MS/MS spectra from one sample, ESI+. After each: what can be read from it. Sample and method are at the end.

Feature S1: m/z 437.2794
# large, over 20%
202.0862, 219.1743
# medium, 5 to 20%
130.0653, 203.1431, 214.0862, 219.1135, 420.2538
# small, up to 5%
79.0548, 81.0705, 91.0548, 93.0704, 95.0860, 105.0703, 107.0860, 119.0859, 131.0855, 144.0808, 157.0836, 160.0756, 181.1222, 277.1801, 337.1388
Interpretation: Ion formula probably C27H37N2O3+. (p = 0.57). tR 537 s.
Peaks:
- m/z 79.0548 C6H7+
- m/z 91.0548 C7H7+
- m/z 130.0653 C9H8N+
- m/z 160.0756 C10H10NO+
- m/z 202.0862 C12H12NO2+
- m/z 203.1431 C14H19O+
- m/z 214.0862 C13H12NO2+
- m/z 219.1135 C12H15N2O2+
- m/z 219.1743 C15H23O+
- m/z 420.2538 C27H34NO3+ loss of NH3

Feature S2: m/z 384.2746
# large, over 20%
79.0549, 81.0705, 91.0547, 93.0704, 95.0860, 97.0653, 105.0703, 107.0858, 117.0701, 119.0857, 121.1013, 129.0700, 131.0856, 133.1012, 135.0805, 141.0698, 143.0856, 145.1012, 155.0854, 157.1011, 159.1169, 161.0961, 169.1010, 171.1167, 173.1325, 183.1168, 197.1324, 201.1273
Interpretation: Likely formula C21H34O5 ([M+NH4]+, ion C21H38NO5+). (p = 0.97). tR 535 s.
Peaks:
- m/z 79.0549 C6H7+
- m/z 81.0705 C6H9+
- m/z 91.0547 C7H7+
- m/z 93.0704 C7H9+
- m/z 95.0860 C7H11+
- m/z 97.0653 C6H9O+
- m/z 105.0703 C8H9+
- m/z 107.0858 C8H11+
- m/z 117.0701 C9H9+
- m/z 119.0857 C9H11+
- m/z 121.1013 C9H13+
- m/z 129.0700 C10H9+
- m/z 131.0856 C10H11+
- m/z 133.1012 C10H13+
- m/z 135.0805 C9H11O+
- m/z 141.0698 C11H9+
- m/z 143.0856 C11H11+
- m/z 145.1012 C11H13+
- m/z 155.0854 C12H11+
- m/z 157.1011 C12H13+
- m/z 159.1169 C12H15+
- m/z 161.0961 C11H13O+
- m/z 169.1010 C13H13+
- m/z 171.1167 C13H15+
- m/z 173.1325 C13H17+
- m/z 183.1168 C14H15+
- m/z 197.1324 C15H17+
- m/z 201.1273 C14H17O+

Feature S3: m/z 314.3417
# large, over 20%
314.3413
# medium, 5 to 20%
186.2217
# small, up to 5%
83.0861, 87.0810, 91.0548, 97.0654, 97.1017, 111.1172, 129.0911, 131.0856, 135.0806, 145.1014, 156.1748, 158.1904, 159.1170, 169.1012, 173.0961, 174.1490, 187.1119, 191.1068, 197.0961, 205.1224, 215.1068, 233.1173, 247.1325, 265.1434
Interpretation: The ion is C20H44NO+. (p = 0.93). tR 557 s.
Peaks:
- m/z 83.0861 C6H11+
- m/z 87.0810 C5H11O+
- m/z 97.1017 C7H13+
- m/z 111.1172 C8H15+
- m/z 156.1748 C10H22N+
- m/z 158.1904 C10H24N+
- m/z 186.2217 C12H28N+
- m/z 314.3413 precursor

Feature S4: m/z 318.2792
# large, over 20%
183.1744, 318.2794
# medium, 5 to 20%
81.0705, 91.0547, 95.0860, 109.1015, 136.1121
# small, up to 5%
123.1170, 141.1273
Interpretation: The ion is C21H36NO+. Class: Benzene and substituted derivatives. (p = 0.99). tR 545 s.
Peaks:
- m/z 81.0705 C6H9+
- m/z 91.0547 C7H7+
- m/z 95.0860 C7H11+
- m/z 109.1015 C8H13+
- m/z 136.1121 C9H14N+
- m/z 183.1744 C12H23O+
- m/z 318.2794 precursor

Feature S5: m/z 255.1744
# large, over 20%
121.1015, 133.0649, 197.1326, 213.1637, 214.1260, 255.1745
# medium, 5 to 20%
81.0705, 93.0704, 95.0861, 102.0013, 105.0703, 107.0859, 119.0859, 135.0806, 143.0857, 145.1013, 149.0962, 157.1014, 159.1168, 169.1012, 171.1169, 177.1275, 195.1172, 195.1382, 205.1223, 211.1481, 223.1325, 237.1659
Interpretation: The ion is C18H23O+. (p = 0.94). tR 565 s.
Peaks:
- m/z 81.0705 C6H9+
- m/z 93.0704 C7H9+
- m/z 95.0861 C7H11+
- m/z 105.0703 C8H9+
- m/z 107.0859 C8H11+
- m/z 119.0859 C9H11+
- m/z 121.1015 C9H13+
- m/z 133.0649 C9H9O+
- m/z 135.0806 C9H11O+
- m/z 143.0857 C11H11+
- m/z 145.1013 C11H13+
- m/z 149.0962 C10H13O+
- m/z 157.1014 C12H13+ loss of C6H10O
- m/z 159.1168 C12H15+ loss of C6H8O
- m/z 169.1012 C13H13+ loss of C5H10O
- m/z 171.1169 C13H15+ loss of C5H8O
- m/z 177.1275 C12H17O+ loss of C6H6
- m/z 195.1172 C15H15+ loss of C3H8O
- m/z 197.1326 C15H17+ loss of C3H6O
- m/z 211.1481 C16H19+ loss of C2H4O
- m/z 213.1637 C16H21+ loss of C2H2O
- m/z 255.1745 precursor

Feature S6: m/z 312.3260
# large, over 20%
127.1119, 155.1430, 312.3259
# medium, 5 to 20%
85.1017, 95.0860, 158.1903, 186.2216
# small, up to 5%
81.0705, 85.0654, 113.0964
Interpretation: The ion is C20H42NO+. (p = 0.99). tR 577 s.
Peaks:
- m/z 81.0705 C6H9+
- m/z 85.1017 C6H13+
- m/z 95.0860 C7H11+
- m/z 113.0964 C7H13O+
- m/z 127.1119 C8H15O+
- m/z 155.1430 C10H19O+
- m/z 158.1903 C10H24N+
- m/z 186.2216 C12H28N+
- m/z 312.3259 precursor

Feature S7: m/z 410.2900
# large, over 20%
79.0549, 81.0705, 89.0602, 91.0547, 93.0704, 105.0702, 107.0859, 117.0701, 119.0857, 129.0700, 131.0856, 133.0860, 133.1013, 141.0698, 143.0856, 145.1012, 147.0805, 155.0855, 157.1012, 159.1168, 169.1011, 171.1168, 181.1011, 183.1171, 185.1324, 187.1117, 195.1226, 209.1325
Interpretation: Likely formula C23H36O5 ([M+NH4]+, ion C23H40NO5+). (p = 0.94). tR 570 s.
Peaks:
- m/z 79.0549 C6H7+
- m/z 81.0705 C6H9+
- m/z 91.0547 C7H7+
- m/z 93.0704 C7H9+
- m/z 105.0702 C8H9+
- m/z 107.0859 C8H11+
- m/z 117.0701 C9H9+
- m/z 119.0857 C9H11+
- m/z 129.0700 C10H9+
- m/z 131.0856 C10H11+
- m/z 133.1013 C10H13+
- m/z 141.0698 C11H9+
- m/z 143.0856 C11H11+
- m/z 145.1012 C11H13+
- m/z 147.0805 C10H11O+
- m/z 155.0855 C12H11+
- m/z 157.1012 C12H13+
- m/z 159.1168 C12H15+
- m/z 169.1011 C13H13+
- m/z 171.1168 C13H15+
- m/z 181.1011 C14H13+
- m/z 183.1171 C14H15+
- m/z 185.1324 C14H17+
- m/z 187.1117 C13H15O+
- m/z 195.1226 C8H19O5+
- m/z 209.1325 C16H17+

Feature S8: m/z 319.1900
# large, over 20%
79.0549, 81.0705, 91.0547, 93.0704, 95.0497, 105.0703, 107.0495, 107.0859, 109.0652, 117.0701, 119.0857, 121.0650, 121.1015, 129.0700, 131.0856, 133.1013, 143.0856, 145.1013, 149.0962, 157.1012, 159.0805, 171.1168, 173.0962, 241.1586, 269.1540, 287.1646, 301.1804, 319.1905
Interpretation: The ion is C19H27O4+. (p = 1.00). tR 541 s.
Peaks:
- m/z 79.0549 C6H7+
- m/z 81.0705 C6H9+
- m/z 91.0547 C7H7+
- m/z 93.0704 C7H9+
- m/z 95.0497 C6H7O+
- m/z 105.0703 C8H9+
- m/z 107.0495 C7H7O+
- m/z 107.0859 C8H11+
- m/z 109.0652 C7H9O+
- m/z 117.0701 C9H9+
- m/z 119.0857 C9H11+
- m/z 121.0650 C8H9O+
- m/z 121.1015 C9H13+
- m/z 129.0700 C10H9+
- m/z 131.0856 C10H11+
- m/z 133.1013 C10H13+
- m/z 143.0856 C11H11+
- m/z 145.1013 C11H13+
- m/z 149.0962 C10H13O+
- m/z 157.1012 C12H13+
- m/z 159.0805 C11H11O+
- m/z 171.1168 C13H15+
- m/z 173.0962 C12H13O+
- m/z 241.1586 C17H21O+ loss of C2H6O3
- m/z 269.1540 C18H21O2+ loss of CH6O2
- m/z 287.1646 C18H23O3+ loss of CH4O
- m/z 301.1804 C19H25O3+ loss of H2O
- m/z 319.1905 precursor

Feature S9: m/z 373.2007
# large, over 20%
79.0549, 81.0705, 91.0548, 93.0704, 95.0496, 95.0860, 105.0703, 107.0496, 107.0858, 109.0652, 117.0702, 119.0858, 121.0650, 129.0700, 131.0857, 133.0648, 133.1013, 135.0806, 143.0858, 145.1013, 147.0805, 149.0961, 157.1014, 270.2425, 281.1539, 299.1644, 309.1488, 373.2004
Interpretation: The ion is C22H29O5+. (p = 1.00). tR 537 s.
Peaks:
- m/z 79.0549 C6H7+
- m/z 81.0705 C6H9+
- m/z 91.0548 C7H7+
- m/z 93.0704 C7H9+
- m/z 95.0496 C6H7O+
- m/z 95.0860 C7H11+
- m/z 105.0703 C8H9+
- m/z 107.0496 C7H7O+
- m/z 107.0858 C8H11+
- m/z 109.0652 C7H9O+
- m/z 117.0702 C9H9+
- m/z 119.0858 C9H11+
- m/z 121.0650 C8H9O+
- m/z 129.0700 C10H9+
- m/z 131.0857 C10H11+
- m/z 133.0648 C9H9O+
- m/z 133.1013 C10H13+
- m/z 135.0806 C9H11O+
- m/z 143.0858 C11H11+
- m/z 145.1013 C11H13+
- m/z 147.0805 C10H11O+
- m/z 149.0961 C10H13O+
- m/z 157.1014 C12H13+
- m/z 281.1539 C19H21O2+ loss of C3H8O3
- m/z 299.1644 C19H23O3+ loss of C3H6O2
- m/z 309.1488 C20H21O3+ loss of C2H8O2
- m/z 373.2004 precursor

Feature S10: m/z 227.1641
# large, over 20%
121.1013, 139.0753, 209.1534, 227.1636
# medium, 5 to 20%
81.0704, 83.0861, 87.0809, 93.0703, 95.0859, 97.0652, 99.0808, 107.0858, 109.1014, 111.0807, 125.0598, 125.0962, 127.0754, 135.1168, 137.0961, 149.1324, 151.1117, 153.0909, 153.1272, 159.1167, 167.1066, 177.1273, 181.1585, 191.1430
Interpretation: The ion is C13H23O3+. (p = 1.00). tR 578 s.
Peaks:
- m/z 81.0704 C6H9+
- m/z 83.0861 C6H11+
- m/z 87.0809 C5H11O+
- m/z 93.0703 C7H9+
- m/z 95.0859 C7H11+
- m/z 97.0652 C6H9O+
- m/z 99.0808 C6H11O+
- m/z 107.0858 C8H11+
- m/z 109.1014 C8H13+
- m/z 111.0807 C7H11O+
- m/z 121.1013 C9H13+
- m/z 125.0598 C7H9O2+
- m/z 125.0962 C8H13O+
- m/z 127.0754 C7H11O2+
- m/z 135.1168 C10H15+ loss of C3H8O3
- m/z 137.0961 C9H13O+ loss of C4H10O2
- m/z 139.0753 C8H11O2+ loss of C5H12O
- m/z 149.1324 C11H17+ loss of C2H6O3
- m/z 151.1117 C10H15O+ loss of C3H8O2
- m/z 153.0909 C9H13O2+ loss of C4H10O
- m/z 153.1272 C10H17O+ loss of C3H6O2
- m/z 159.1167 C12H15+ loss of CH8O3
- m/z 167.1066 C10H15O2+ loss of C3H8O
- m/z 177.1273 C12H17O+ loss of CH6O2
- m/z 181.1585 C12H21O+ loss of CH2O2
- m/z 191.1430 C13H19O+ loss of 2 H2O
- m/z 209.1534 C13H21O2+ loss of H2O
- m/z 227.1636 precursor

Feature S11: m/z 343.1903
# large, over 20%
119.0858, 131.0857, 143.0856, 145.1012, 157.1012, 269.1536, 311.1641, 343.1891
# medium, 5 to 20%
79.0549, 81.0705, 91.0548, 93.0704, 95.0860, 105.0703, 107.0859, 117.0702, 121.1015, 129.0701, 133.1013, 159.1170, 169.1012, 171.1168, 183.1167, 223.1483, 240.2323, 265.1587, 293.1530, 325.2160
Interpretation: The ion is C21H27O4+. (p = 1.00). tR 559 s.
Peaks:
- m/z 79.0549 C6H7+
- m/z 81.0705 C6H9+
- m/z 91.0548 C7H7+
- m/z 93.0704 C7H9+
- m/z 95.0860 C7H11+
- m/z 105.0703 C8H9+
- m/z 107.0859 C8H11+
- m/z 117.0702 C9H9+
- m/z 119.0858 C9H11+
- m/z 121.1015 C9H13+
- m/z 129.0701 C10H9+
- m/z 131.0857 C10H11+
- m/z 133.1013 C10H13+
- m/z 143.0856 C11H11+
- m/z 145.1012 C11H13+
- m/z 157.1012 C12H13+
- m/z 159.1170 C12H15+
- m/z 169.1012 C13H13+
- m/z 171.1168 C13H15+
- m/z 183.1167 C14H15+
- m/z 223.1483 C17H19+
- m/z 265.1587 C19H21O+ loss of C2H6O3
- m/z 269.1536 C18H21O2+ loss of C3H6O2
- m/z 293.1530 C20H21O2+ loss of CH6O2
- m/z 311.1641 C20H23O3+ loss of CH4O
- m/z 343.1891 precursor

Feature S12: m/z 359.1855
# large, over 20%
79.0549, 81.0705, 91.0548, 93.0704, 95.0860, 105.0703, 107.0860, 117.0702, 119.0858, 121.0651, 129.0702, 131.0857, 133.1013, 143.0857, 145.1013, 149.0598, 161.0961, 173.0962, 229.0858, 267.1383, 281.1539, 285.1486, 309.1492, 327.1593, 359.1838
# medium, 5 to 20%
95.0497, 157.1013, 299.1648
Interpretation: The ion is C21H27O5+. (p = 1.00). tR 560 s.
Peaks:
- m/z 79.0549 C6H7+
- m/z 81.0705 C6H9+
- m/z 91.0548 C7H7+
- m/z 93.0704 C7H9+
- m/z 95.0497 C6H7O+
- m/z 95.0860 C7H11+
- m/z 105.0703 C8H9+
- m/z 107.0860 C8H11+
- m/z 117.0702 C9H9+
- m/z 119.0858 C9H11+
- m/z 121.0651 C8H9O+
- m/z 129.0702 C10H9+
- m/z 131.0857 C10H11+
- m/z 133.1013 C10H13+
- m/z 143.0857 C11H11+
- m/z 145.1013 C11H13+
- m/z 149.0598 C9H9O2+
- m/z 157.1013 C12H13+
- m/z 161.0961 C11H13O+
- m/z 173.0962 C12H13O+
- m/z 229.0858 C14H13O3+
- m/z 267.1383 C18H19O2+ loss of C3H8O3
- m/z 281.1539 C19H21O2+ loss of C2H6O3
- m/z 285.1486 C18H21O3+ loss of C3H6O2
- m/z 299.1648 C19H23O3+ loss of C2H4O2
- m/z 309.1492 C20H21O3+ loss of CH6O2
- m/z 327.1593 C20H23O4+ loss of CH4O
- m/z 359.1838 precursor

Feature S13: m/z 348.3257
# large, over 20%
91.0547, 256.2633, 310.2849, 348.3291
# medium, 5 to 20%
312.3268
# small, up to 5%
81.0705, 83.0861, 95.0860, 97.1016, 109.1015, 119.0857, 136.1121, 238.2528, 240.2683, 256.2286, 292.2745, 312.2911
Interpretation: No annotation. tR 538 s.

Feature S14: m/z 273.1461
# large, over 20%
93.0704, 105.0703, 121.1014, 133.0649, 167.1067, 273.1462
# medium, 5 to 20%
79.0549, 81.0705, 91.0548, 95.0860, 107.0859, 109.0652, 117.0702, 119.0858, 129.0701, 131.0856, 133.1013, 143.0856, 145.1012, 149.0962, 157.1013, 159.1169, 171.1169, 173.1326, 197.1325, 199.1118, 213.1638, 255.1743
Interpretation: Likely formula C15H22O3 ([M+Na]+, ion C15H22NaO3+). (p = 0.96). tR 570 s.
Peaks:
- m/z 79.0549 C6H7+
- m/z 81.0705 C6H9+
- m/z 91.0548 C7H7+
- m/z 93.0704 C7H9+
- m/z 95.0860 C7H11+
- m/z 105.0703 C8H9+
- m/z 107.0859 C8H11+
- m/z 109.0652 C7H9O+
- m/z 117.0702 C9H9+
- m/z 119.0858 C9H11+
- m/z 121.1014 C9H13+
- m/z 129.0701 C10H9+
- m/z 131.0856 C10H11+
- m/z 133.0649 C9H9O+
- m/z 133.1013 C10H13+
- m/z 143.0856 C11H11+
- m/z 145.1012 C11H13+
- m/z 149.0962 C10H13O+
- m/z 157.1013 C12H13+
- m/z 159.1169 C12H15+
- m/z 167.1067 C10H15O2+
- m/z 171.1169 C13H15+
- m/z 173.1326 C13H17+
- m/z 197.1325 C15H17+ loss of H5NaO3
- m/z 199.1118 C14H15O+ loss of CH7NaO2
- m/z 273.1462 precursor

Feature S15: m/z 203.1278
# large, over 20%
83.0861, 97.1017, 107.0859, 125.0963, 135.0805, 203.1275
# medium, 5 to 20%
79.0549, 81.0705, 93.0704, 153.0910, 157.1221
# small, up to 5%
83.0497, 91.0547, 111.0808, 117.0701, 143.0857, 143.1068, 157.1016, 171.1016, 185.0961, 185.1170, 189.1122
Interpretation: The ion is C10H19O4+. May be an in-source fragment. (p = 1.00). tR 549 s.
Peaks:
- m/z 79.0549 C6H7+
- m/z 81.0705 C6H9+
- m/z 83.0861 C6H11+
- m/z 93.0704 C7H9+
- m/z 97.1017 C7H13+
- m/z 107.0859 C8H11+ loss of C2H8O4
- m/z 125.0963 C8H13O+ loss of C2H6O3
- m/z 135.0805 C9H11O+ loss of CH8O3
- m/z 153.0910 C9H13O2+ loss of CH6O2
- m/z 157.1221 C9H17O2+ loss of CH2O2
- m/z 171.1016 C9H15O3+ loss of CH4O
- m/z 203.1275 precursor

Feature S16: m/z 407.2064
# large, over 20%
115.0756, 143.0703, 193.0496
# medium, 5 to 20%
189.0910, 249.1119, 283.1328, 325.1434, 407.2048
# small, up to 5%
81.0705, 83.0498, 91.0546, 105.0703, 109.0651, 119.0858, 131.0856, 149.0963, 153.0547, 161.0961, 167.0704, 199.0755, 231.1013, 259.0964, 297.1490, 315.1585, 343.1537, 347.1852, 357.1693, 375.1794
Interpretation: Likely formula C22H30O7 ([M+H]+, ion C22H31O7+). (p = 0.92). tR 534 s.
Peaks:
- m/z 115.0756 C6H11O2+
- m/z 143.0703 C7H11O3+
- m/z 189.0910 C12H13O2+
- m/z 193.0496 C10H9O4+
- m/z 231.1013 C14H15O3+
- m/z 249.1119 C14H17O4+
- m/z 325.1434 C20H21O4+ loss of C2H10O3
- m/z 357.1693 C21H25O5+ loss of CH6O2
- m/z 407.2048 precursor

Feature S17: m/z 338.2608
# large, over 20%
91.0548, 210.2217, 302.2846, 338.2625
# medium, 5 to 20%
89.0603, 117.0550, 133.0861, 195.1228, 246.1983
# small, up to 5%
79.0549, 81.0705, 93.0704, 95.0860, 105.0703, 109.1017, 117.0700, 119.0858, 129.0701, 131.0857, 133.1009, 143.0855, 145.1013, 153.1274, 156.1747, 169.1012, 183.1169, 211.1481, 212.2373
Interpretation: The ion is C21H37ClN+. Class: Benzene and substituted derivatives. (p = 1.00). tR 589 s.
Peaks:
- m/z 91.0548 C7H7+
- m/z 105.0703 C8H9+
- m/z 210.2217 C14H28N+
- m/z 212.2373 C14H30N+
- m/z 246.1983 C14H29ClN+ loss of C7H8
- m/z 302.2846 C21H36N+ loss of HCl
- m/z 338.2625 precursor

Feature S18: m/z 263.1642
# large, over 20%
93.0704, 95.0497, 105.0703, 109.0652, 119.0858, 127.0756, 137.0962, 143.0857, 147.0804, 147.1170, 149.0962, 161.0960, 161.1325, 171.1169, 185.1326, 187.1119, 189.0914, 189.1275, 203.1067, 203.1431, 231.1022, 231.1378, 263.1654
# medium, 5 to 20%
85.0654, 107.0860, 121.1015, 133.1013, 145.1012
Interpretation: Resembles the [M+H]+ spectrum of Damsin (C=C1C(=O)OC2C1CCC(C)C1CCC(=O)C12C, m/z 249.1485); the precursor differs by +CH2. That gives C16H22O3 ([M+H]+). The formula is firmer than the structure. tR 557 s.
Peaks:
- m/z 93.0704 C7H9+
- m/z 105.0703 C8H9+
- m/z 107.0860 C8H11+
- m/z 109.0652 C7H9O+
- m/z 119.0858 C9H11+
- m/z 121.1015 C9H13+
- m/z 133.1013 C10H13+
- m/z 137.0962 C9H13O+
- m/z 143.0857 C11H11+
- m/z 145.1012 C11H13+
- m/z 147.0804 C10H11O+
- m/z 147.1170 C11H15+
- m/z 149.0962 C10H13O+
- m/z 161.0960 C11H13O+
- m/z 161.1325 C12H17+
- m/z 171.1169 C13H15+ loss of C3H8O3
- m/z 185.1326 C14H17+ loss of C2H6O3
- m/z 187.1119 C13H15O+ loss of C3H8O2
- m/z 189.0914 C12H13O2+ loss of C4H10O
- m/z 189.1275 C13H17O+ loss of C3H6O2
- m/z 203.1067 C13H15O2+ loss of C3H8O
- m/z 203.1431 C14H19O+ loss of C2H4O2
- m/z 231.1378 C15H19O2+ loss of CH4O
- m/z 263.1654 precursor

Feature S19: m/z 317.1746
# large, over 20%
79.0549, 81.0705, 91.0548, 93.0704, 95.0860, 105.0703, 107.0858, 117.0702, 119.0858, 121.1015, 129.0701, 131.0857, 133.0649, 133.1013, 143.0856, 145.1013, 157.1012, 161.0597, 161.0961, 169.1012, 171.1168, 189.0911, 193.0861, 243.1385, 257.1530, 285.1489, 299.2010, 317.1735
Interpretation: The ion is C19H25O4+. (p = 1.00). tR 587 s.
Peaks:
- m/z 79.0549 C6H7+
- m/z 81.0705 C6H9+
- m/z 91.0548 C7H7+
- m/z 93.0704 C7H9+
- m/z 95.0860 C7H11+
- m/z 105.0703 C8H9+
- m/z 107.0858 C8H11+
- m/z 117.0702 C9H9+
- m/z 119.0858 C9H11+
- m/z 121.1015 C9H13+
- m/z 129.0701 C10H9+
- m/z 131.0857 C10H11+
- m/z 133.0649 C9H9O+
- m/z 133.1013 C10H13+
- m/z 143.0856 C11H11+
- m/z 145.1013 C11H13+
- m/z 157.1012 C12H13+
- m/z 161.0597 C10H9O2+
- m/z 161.0961 C11H13O+
- m/z 169.1012 C13H13+
- m/z 171.1168 C13H15+
- m/z 189.0911 C12H13O2+
- m/z 193.0861 C11H13O3+
- m/z 243.1385 C16H19O2+ loss of C3H6O2
- m/z 257.1530 C17H21O2+ loss of C2H4O2
- m/z 285.1489 C18H21O3+ loss of CH4O
- m/z 317.1735 precursor

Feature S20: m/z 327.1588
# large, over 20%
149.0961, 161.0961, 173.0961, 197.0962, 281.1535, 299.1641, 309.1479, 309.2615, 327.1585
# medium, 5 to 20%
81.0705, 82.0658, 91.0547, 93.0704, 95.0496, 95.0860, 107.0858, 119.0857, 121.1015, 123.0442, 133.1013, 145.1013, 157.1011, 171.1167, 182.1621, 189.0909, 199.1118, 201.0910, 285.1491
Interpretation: The ion is C20H23O4+. (p = 1.00). tR 529 s.
Peaks:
- m/z 81.0705 C6H9+
- m/z 91.0547 C7H7+
- m/z 93.0704 C7H9+
- m/z 95.0496 C6H7O+
- m/z 95.0860 C7H11+
- m/z 107.0858 C8H11+
- m/z 119.0857 C9H11+
- m/z 121.1015 C9H13+
- m/z 123.0442 C7H7O2+
- m/z 133.1013 C10H13+
- m/z 145.1013 C11H13+
- m/z 149.0961 C10H13O+
- m/z 157.1011 C12H13+
- m/z 161.0961 C11H13O+
- m/z 171.1167 C13H15+
- m/z 173.0961 C12H13O+
- m/z 189.0909 C12H13O2+
- m/z 197.0962 C14H13O+
- m/z 199.1118 C14H15O+
- m/z 201.0910 C13H13O2+
- m/z 281.1535 C19H21O2+ loss of CH2O2
- m/z 285.1491 C18H21O3+ loss of C2H2O
- m/z 299.1641 C19H23O3+ loss of CO
- m/z 309.1479 C20H21O3+ loss of H2O
- m/z 327.1585 precursor

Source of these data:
Organism listed for the study: Lingulodinium
Mass spectrometer: Q Exactive
This injection: method: positive mode; setting: coastal pier, red tide bloom; material: seawater dissolved organic matter (PPL extracted)
Study: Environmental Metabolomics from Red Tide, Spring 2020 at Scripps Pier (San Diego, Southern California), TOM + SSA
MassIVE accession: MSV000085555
